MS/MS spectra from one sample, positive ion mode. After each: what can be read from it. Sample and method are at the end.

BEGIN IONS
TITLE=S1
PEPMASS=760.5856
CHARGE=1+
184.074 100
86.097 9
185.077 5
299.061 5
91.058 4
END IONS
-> [M+H]+ of PC 34:1, C42H82NO8P (rule-based lipid annotation). Retention time: 2098 s. Energy setting: 30.
Assigned peaks: 86.097 C5H12N+; 184.074 C5H15NO4P+

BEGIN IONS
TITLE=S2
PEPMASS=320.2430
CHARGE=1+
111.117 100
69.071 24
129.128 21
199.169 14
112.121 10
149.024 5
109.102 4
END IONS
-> Ion C16H34NO5+, likely [M+NH4]+ of C16H30O5; structure open. Retention time: 2100 s. Energy setting: 30.
Assigned peaks: 69.071 C5H9+; 109.102 C8H13+; 111.117 C8H15+; 129.128 C8H17O+; 199.169 C12H23O2+

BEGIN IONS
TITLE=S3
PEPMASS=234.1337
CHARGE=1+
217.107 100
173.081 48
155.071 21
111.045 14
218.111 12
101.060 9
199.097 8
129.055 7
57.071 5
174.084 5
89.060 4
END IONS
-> Composition C10H20NO5+; not identified further. Retention time: 2100 s. Energy setting: 30.
Assigned peaks: 57.071 C4H9+; 89.060 C4H9O2+; 101.060 C5H9O2+; 111.045 C6H7O2+; 129.055 C6H9O3+; 155.071 C8H11O3+ loss of C2H9NO2; 173.081 C8H13O4+ loss of C2H7NO; 199.097 C10H15O4+ loss of H2O + NH3; 217.107 C10H17O5+ loss of NH3

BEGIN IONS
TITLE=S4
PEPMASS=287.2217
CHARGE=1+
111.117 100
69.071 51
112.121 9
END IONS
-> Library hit: 2,2,4-Trimethyl-1,3-pentadienol diisobutyrate; C16H30O4; [M+H]+; CC(C)C(=O)OCC(C)(C)C(OC(=O)C(C)C)C(C)C. Belongs to Organic acids and derivatives > Carboxylic acids and derivatives. Retention time: 2107 s. Energy setting: 30.
Assigned peaks: 69.071 C5H9+; 111.117 C8H15+

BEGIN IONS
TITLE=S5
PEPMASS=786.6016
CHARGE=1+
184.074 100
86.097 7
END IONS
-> PC 36:2, C44H84NO8P, [M+H]+; phosphatidylcholine by its class-specific fragments. Retention time: 2115 s. Energy setting: 30.
Assigned peaks: 86.097 C5H12N+; 184.074 C5H15NO4P+

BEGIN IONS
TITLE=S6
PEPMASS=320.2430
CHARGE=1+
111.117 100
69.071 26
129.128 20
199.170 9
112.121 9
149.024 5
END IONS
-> Ion C16H34NO5+, likely [M+NH4]+ of C16H30O5; structure open. Retention time: 2117 s. Energy setting: 30.
Assigned peaks: 69.071 C5H9+; 111.117 C8H15+; 129.128 C8H17O+; 199.170 C12H23O2+

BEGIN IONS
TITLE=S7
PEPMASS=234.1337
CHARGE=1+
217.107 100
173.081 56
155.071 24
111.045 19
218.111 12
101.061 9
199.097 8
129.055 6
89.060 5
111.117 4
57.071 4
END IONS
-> Composition C10H20NO5+; not identified further. Retention time: 2119 s. Energy setting: 30.
Assigned peaks: 57.071 C4H9+; 89.060 C4H9O2+; 101.061 C5H9O2+; 111.045 C6H7O2+; 111.117 C8H15+; 129.055 C6H9O3+; 155.071 C8H11O3+ loss of C2H9NO2; 173.081 C8H13O4+ loss of C2H7NO; 199.097 C10H15O4+ loss of H2O + NH3; 217.107 C10H17O5+ loss of NH3

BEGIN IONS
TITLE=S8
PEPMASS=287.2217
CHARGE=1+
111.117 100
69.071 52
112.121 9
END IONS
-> Level 2: 2,2,4-Trimethyl-1,3-pentadienol diisobutyrate | C16H30O4 | [M+H]+ | CC(C)C(=O)OCC(C)(C)C(OC(=O)C(C)C)C(C)C. (Organic acids and derivatives > Carboxylic acids and derivatives). Retention time: 2125 s. Energy setting: 30.
Assigned peaks: 69.071 C5H9+; 111.117 C8H15+

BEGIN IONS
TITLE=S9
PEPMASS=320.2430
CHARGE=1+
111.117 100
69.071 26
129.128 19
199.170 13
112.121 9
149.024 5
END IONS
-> Ion C16H34NO5+, likely [M+NH4]+ of C16H30O5; structure open. Retention time: 2134 s. Energy setting: 30.
Assigned peaks: 69.071 C5H9+; 111.117 C8H15+; 129.128 C8H17O+; 199.170 C12H23O2+

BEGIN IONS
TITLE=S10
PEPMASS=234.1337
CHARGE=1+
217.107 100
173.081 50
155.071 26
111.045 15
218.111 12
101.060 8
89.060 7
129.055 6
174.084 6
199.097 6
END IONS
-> Composition C10H20NO5+; not identified further. Retention time: 2136 s. Energy setting: 30.
Assigned peaks: 89.060 C4H9O2+; 101.060 C5H9O2+; 111.045 C6H7O2+; 129.055 C6H9O3+; 155.071 C8H11O3+ loss of C2H9NO2; 173.081 C8H13O4+ loss of C2H7NO; 199.097 C10H15O4+ loss of H2O + NH3; 217.107 C10H17O5+ loss of NH3

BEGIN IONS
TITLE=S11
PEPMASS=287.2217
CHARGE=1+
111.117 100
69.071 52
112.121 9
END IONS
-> C16H30O4, seen as [M+H]+; assigned to 2,2,4-Trimethyl-1,3-pentadienol diisobutyrate, CC(C)C(=O)OCC(C)(C)C(OC(=O)C(C)C)C(C)C. Class: Carboxylic acids and derivatives. Retention time: 2142 s. Energy setting: 30.
Assigned peaks: 69.071 C5H9+; 111.117 C8H15+
Ranked candidates for C16H30O4 [M+H]+: 2,2,4-Trimethyl-1,3-pentadienol diisobutyrate, CC(C)C(=O)OCC(C)(C)C(OC(=O)C(C)C)C(C)C, p=0.93; not listed, p=0.07

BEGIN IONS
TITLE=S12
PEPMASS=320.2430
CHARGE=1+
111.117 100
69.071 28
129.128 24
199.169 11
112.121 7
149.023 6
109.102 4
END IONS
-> Ion C16H34NO5+, likely [M+NH4]+ of C16H30O5; structure open. Retention time: 2151 s. Energy setting: 30.
Assigned peaks: 69.071 C5H9+; 109.102 C8H13+; 111.117 C8H15+; 129.128 C8H17O+; 199.169 C12H23O2+

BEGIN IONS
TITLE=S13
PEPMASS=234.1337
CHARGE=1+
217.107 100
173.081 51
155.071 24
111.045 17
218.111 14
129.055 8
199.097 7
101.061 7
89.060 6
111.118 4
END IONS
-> Composition C10H20NO5+; not identified further. Retention time: 2153 s. Energy setting: 30.
Assigned peaks: 89.060 C4H9O2+; 101.061 C5H9O2+; 111.045 C6H7O2+; 111.118 C8H15+; 129.055 C6H9O3+; 155.071 C8H11O3+ loss of C2H9NO2; 173.081 C8H13O4+ loss of C2H7NO; 199.097 C10H15O4+ loss of H2O + NH3; 217.107 C10H17O5+ loss of NH3

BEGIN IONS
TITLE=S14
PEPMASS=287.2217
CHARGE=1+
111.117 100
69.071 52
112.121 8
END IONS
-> C16H30O4, seen as [M+H]+; assigned to 2,2,4-Trimethyl-1,3-pentadienol diisobutyrate, CC(C)C(=O)OCC(C)(C)C(OC(=O)C(C)C)C(C)C. Class: Carboxylic acids and derivatives. Retention time: 2159 s. Energy setting: 30.
Assigned peaks: 69.071 C5H9+; 111.117 C8H15+
Ranked candidates for C16H30O4 [M+H]+: 2,2,4-Trimethyl-1,3-pentadienol diisobutyrate, CC(C)C(=O)OCC(C)(C)C(OC(=O)C(C)C)C(C)C, p=0.93; not listed, p=0.07

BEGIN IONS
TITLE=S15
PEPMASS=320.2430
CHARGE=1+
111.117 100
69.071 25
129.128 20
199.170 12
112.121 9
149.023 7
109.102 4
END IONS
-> Ion C16H34NO5+, likely [M+NH4]+ of C16H30O5; structure open. Retention time: 2167 s. Energy setting: 30.
Assigned peaks: 69.071 C5H9+; 109.102 C8H13+; 111.117 C8H15+; 129.128 C8H17O+; 199.170 C12H23O2+

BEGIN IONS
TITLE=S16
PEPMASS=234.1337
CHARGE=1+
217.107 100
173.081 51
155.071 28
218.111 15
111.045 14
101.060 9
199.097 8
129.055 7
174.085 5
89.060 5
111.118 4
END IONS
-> Composition C10H20NO5+; not identified further. Retention time: 2169 s. Energy setting: 30.
Assigned peaks: 89.060 C4H9O2+; 101.060 C5H9O2+; 111.045 C6H7O2+; 111.118 C8H15+; 129.055 C6H9O3+; 155.071 C8H11O3+ loss of C2H9NO2; 173.081 C8H13O4+ loss of C2H7NO; 199.097 C10H15O4+ loss of H2O + NH3; 217.107 C10H17O5+ loss of NH3

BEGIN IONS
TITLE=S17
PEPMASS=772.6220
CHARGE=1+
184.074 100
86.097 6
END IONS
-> ether phosphatidylcholine; PC O-36:2; C44H86NO7P; [M+H]+. Retention time: 2175 s. Energy setting: 30.
Assigned peaks: 86.097 C5H12N+; 184.074 C5H15NO4P+

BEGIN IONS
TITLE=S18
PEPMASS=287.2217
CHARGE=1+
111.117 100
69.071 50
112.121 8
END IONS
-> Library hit: 2,2,4-Trimethyl-1,3-pentadienol diisobutyrate; C16H30O4; [M+H]+; CC(C)C(=O)OCC(C)(C)C(OC(=O)C(C)C)C(C)C. Compound class: Carboxylic acids and derivatives. Retention time: 2176 s. Energy setting: 30.
Assigned peaks: 69.071 C5H9+; 111.117 C8H15+

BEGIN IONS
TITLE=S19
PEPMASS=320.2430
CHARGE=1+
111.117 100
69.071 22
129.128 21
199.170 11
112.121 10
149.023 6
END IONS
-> Ion C16H34NO5+, likely [M+NH4]+ of C16H30O5; structure open. Retention time: 2184 s. Energy setting: 30.
Assigned peaks: 69.071 C5H9+; 111.117 C8H15+; 129.128 C8H17O+; 199.170 C12H23O2+

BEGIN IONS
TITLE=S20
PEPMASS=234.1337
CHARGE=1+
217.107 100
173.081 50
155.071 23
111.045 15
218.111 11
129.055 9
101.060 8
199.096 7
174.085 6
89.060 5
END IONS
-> Composition C10H20NO5+; not identified further. Retention time: 2185 s. Energy setting: 30.
Assigned peaks: 89.060 C4H9O2+; 101.060 C5H9O2+; 111.045 C6H7O2+; 129.055 C6H9O3+; 155.071 C8H11O3+ loss of C2H9NO2; 173.081 C8H13O4+ loss of C2H7NO; 199.096 C10H15O4+ loss of H2O + NH3; 217.107 C10H17O5+ loss of NH3

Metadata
Species named by the depositors: Reticulitermes speratus
MS platform: Q Exactive
Sample metadata: organism: Reticulitermes speratus; tissue: King food; isolate: KF_MT548
Accession: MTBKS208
